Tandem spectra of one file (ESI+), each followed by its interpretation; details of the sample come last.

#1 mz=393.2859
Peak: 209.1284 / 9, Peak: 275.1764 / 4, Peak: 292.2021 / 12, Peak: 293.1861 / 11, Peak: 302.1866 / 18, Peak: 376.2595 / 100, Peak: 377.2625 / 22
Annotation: Ion formula C21H37N4O3+; adduct and structure open. Class: Benzene and substituted derivatives. tR 538 s.
Peak formulas, by exact mass: m/z 209.1284 C11H17N2O2+ (loss of C10H20N2O); m/z 292.2021 C16H26N3O2+ (loss of C5H11NO); m/z 293.1861 C16H25N2O3+ (loss of C5H12N2); m/z 302.1866 C19H26O3+•; m/z 376.2595 C21H34N3O3+ (loss of NH3)

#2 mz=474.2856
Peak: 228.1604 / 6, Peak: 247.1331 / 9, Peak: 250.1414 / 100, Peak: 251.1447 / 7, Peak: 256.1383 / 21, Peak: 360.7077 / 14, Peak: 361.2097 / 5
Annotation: Unknown. tR 427 s.

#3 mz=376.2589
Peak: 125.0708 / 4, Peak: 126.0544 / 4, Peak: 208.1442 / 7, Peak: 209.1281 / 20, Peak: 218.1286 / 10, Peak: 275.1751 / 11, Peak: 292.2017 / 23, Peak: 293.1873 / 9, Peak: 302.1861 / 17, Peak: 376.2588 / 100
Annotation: Ion formula C21H34N3O3+; adduct and structure open. Class: Benzene and substituted derivatives. tR 538 s.
Peak formulas, by exact mass: m/z 125.0708 C6H9N2O+; m/z 126.0544 C6H8NO2+; m/z 208.1442 C11H18N3O+ (loss of C10H16O2); m/z 209.1281 C11H17N2O2+ (loss of C10H17NO); m/z 218.1286 C12H16N3O+ (loss of C9H18O2); m/z 275.1751 C16H23N2O2+ (loss of C5H11NO); m/z 292.2017 C16H26N3O2+ (loss of C5H8O); m/z 293.1873 C19H23N3+•; m/z 302.1861 C17H24N3O2+ (loss of C4H10O); m/z 376.2588 C21H34N3O3+ precursor

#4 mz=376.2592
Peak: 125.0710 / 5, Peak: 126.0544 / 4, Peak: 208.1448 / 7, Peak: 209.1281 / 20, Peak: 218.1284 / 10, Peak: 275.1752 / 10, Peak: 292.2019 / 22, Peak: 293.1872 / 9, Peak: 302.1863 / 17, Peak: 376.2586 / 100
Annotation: Ion formula C21H34N3O3+; adduct and structure open. Class: Benzene and substituted derivatives. tR 550 s.
Peak formulas, by exact mass: m/z 125.0710 C6H9N2O+; m/z 126.0544 C6H8NO2+; m/z 208.1448 C11H18N3O+ (loss of C10H16O2); m/z 209.1281 C11H17N2O2+ (loss of C10H17NO); m/z 218.1284 C12H16N3O+ (loss of C9H18O2); m/z 275.1752 C16H23N2O2+ (loss of C5H11NO); m/z 292.2019 C16H26N3O2+ (loss of C5H8O); m/z 293.1872 C19H23N3+•; m/z 302.1863 C17H24N3O2+ (loss of C4H10O); m/z 376.2586 C21H34N3O3+ precursor

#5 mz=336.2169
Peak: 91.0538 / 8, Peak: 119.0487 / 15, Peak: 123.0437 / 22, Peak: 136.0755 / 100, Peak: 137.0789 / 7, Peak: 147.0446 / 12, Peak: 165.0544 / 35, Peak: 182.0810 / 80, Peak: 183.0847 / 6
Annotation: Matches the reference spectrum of C10:0 N-Acyl Tyrosine. Formula C19H29NO4, ion [M+H]+, structure C(=O)(O)C(Cc1ccc(O)cc1)NC(=O)CCCCCCCCC. Class: Organic acids and derivatives > Carboxylic acids and derivatives. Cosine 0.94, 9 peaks. tR 556 s.
Peak formulas, by exact mass: m/z 91.0538 C7H7+ benzyl/tropylium; m/z 119.0487 C8H7O+; m/z 123.0437 C7H7O2+; m/z 136.0755 C8H10NO+ tyrosine immonium; m/z 147.0446 C9H7O2+ (loss of C10H23NO2); m/z 165.0544 C9H9O3+ (*C(Cc1ccc(O)cc1)C(=O)O); m/z 182.0810 C9H12NO3+ (*NC(Cc1ccc(O)cc1)C(=O)O)

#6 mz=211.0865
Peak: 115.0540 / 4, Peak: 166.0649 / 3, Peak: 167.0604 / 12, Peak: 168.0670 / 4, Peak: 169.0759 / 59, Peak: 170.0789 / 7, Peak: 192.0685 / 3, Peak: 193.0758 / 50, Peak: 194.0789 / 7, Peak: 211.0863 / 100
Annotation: 1-acetyl beta carboline, C13H10N2O, [M+H]+, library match (level 2). SMILES CC(=O)c1nccc2c1[nH]c1ccccc12 Stereochemistry is not determined. (Alkaloids and derivatives / Harmala alkaloids). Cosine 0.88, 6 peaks. tR 427 s.
Peak formulas, by exact mass: m/z 166.0649 C12H8N+ (loss of CH3NO); m/z 167.0604 C11H7N2+ (loss of C2H4O); m/z 169.0759 C11H9N2+ (loss of C2H2O); m/z 193.0758 C13H9N2+ (loss of H2O); m/z 211.0863 C13H11N2O+ precursor

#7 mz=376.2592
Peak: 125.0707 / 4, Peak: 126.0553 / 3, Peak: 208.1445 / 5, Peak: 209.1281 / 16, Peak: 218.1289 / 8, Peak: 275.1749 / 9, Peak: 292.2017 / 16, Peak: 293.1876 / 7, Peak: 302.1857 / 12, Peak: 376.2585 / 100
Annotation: Ion formula C21H34N3O3+; adduct and structure open. Class: Benzene and substituted derivatives. tR 536 s.
Peak formulas, by exact mass: m/z 125.0707 C6H9N2O+; m/z 126.0553 C6H8NO2+; m/z 208.1445 C11H18N3O+ (loss of C10H16O2); m/z 209.1281 C11H17N2O2+ (loss of C10H17NO); m/z 218.1289 C12H16N3O+ (loss of C9H18O2); m/z 275.1749 C16H23N2O2+ (loss of C5H11NO); m/z 292.2017 C16H26N3O2+ (loss of C5H8O); m/z 293.1876 C19H23N3+•; m/z 302.1857 C17H24N3O2+ (loss of C4H10O); m/z 376.2585 C21H34N3O3+ precursor

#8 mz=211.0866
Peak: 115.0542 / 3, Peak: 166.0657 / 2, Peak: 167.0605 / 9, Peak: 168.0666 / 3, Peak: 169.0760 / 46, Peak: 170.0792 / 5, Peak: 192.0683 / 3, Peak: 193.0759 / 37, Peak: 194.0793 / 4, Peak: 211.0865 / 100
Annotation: [M+H]+, C13H10N2O, CC(=O)c1nccc2c1[nH]c1ccccc12, 1-acetyl beta carboline [level 2]. (Harmala alkaloids). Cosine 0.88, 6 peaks. tR 426 s.
Peak formulas, by exact mass: m/z 166.0657 C12H8N+ (loss of CH3NO); m/z 167.0605 C11H7N2+ (loss of C2H4O); m/z 169.0760 C11H9N2+ (loss of C2H2O); m/z 193.0759 C13H9N2+ (loss of H2O); m/z 211.0865 C13H11N2O+ precursor

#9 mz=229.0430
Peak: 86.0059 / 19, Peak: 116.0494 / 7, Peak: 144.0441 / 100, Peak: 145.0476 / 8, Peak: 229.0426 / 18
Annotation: Ion C12H9N2OS+, likely [M+H]+ of C12H8N2OS; structure open. Class: Indoles and derivatives. tR 455 s.
Chance of each structure for C12H8N2OS [M+H]+: Indothiazinone, O=C(c1nccs1)c1c[nH]c2ccccc12 30%; O=C(c1cncs1)c1c[nH]c2ccccc12 (in silico) 6%; something else 64%
Peak formulas, by exact mass: m/z 86.0059 C3H4NS+ (loss of C9H5NO); m/z 116.0494 C8H6N+ (loss of C4H3NOS); m/z 144.0441 C9H6NO+ (loss of C3H3NS); m/z 229.0426 C12H9N2OS+ precursor

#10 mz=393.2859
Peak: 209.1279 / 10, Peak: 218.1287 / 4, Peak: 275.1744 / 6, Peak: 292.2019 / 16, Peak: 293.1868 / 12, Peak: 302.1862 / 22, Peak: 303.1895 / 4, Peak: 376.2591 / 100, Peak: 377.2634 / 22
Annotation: Ion formula C21H37N4O3+; adduct and structure open. Class: Benzene and substituted derivatives. tR 539 s.
Peak formulas, by exact mass: m/z 209.1279 C11H17N2O2+ (loss of C10H20N2O); m/z 218.1287 C12H16N3O+ (loss of C9H21NO2); m/z 275.1744 C16H23N2O2+ (loss of C5H14N2O); m/z 292.2019 C16H26N3O2+ (loss of C5H11NO); m/z 293.1868 C19H23N3+•; m/z 302.1862 C19H26O3+•; m/z 376.2591 C21H34N3O3+ (loss of NH3)

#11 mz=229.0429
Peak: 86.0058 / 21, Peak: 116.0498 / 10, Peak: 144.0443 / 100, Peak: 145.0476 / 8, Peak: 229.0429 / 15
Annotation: Ion C12H9N2OS+, likely [M+H]+ of C12H8N2OS; structure open. Class: Indoles and derivatives. tR 457 s.
Chance of each structure for C12H8N2OS [M+H]+: Indothiazinone, O=C(c1nccs1)c1c[nH]c2ccccc12 30%; O=C(c1cncs1)c1c[nH]c2ccccc12 (in silico) 6%; something else 64%
Peak formulas, by exact mass: m/z 86.0058 C3H4NS+ (loss of C9H5NO); m/z 116.0498 C8H6N+ (loss of C4H3NOS); m/z 144.0443 C9H6NO+ (loss of C3H3NS); m/z 229.0429 C12H9N2OS+ precursor

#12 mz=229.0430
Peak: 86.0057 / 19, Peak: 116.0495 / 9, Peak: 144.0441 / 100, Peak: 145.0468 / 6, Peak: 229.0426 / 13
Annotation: Ion C12H9N2OS+, likely [M+H]+ of C12H8N2OS; structure open. Class: Indoles and derivatives. tR 454 s.
Chance of each structure for C12H8N2OS [M+H]+: Indothiazinone, O=C(c1nccs1)c1c[nH]c2ccccc12 30%; O=C(c1cncs1)c1c[nH]c2ccccc12 (in silico) 6%; something else 64%
Peak formulas, by exact mass: m/z 86.0057 C3H4NS+ (loss of C9H5NO); m/z 116.0495 C8H6N+ (loss of C4H3NOS); m/z 144.0441 C9H6NO+ (loss of C3H3NS); m/z 229.0426 C12H9N2OS+ precursor

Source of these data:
Source: Burkholderia
Acquired on: impact
Time: 24 h
Medium: LB
Extract: ethyl acetate
Title: Burkholderia trimethoprim LB
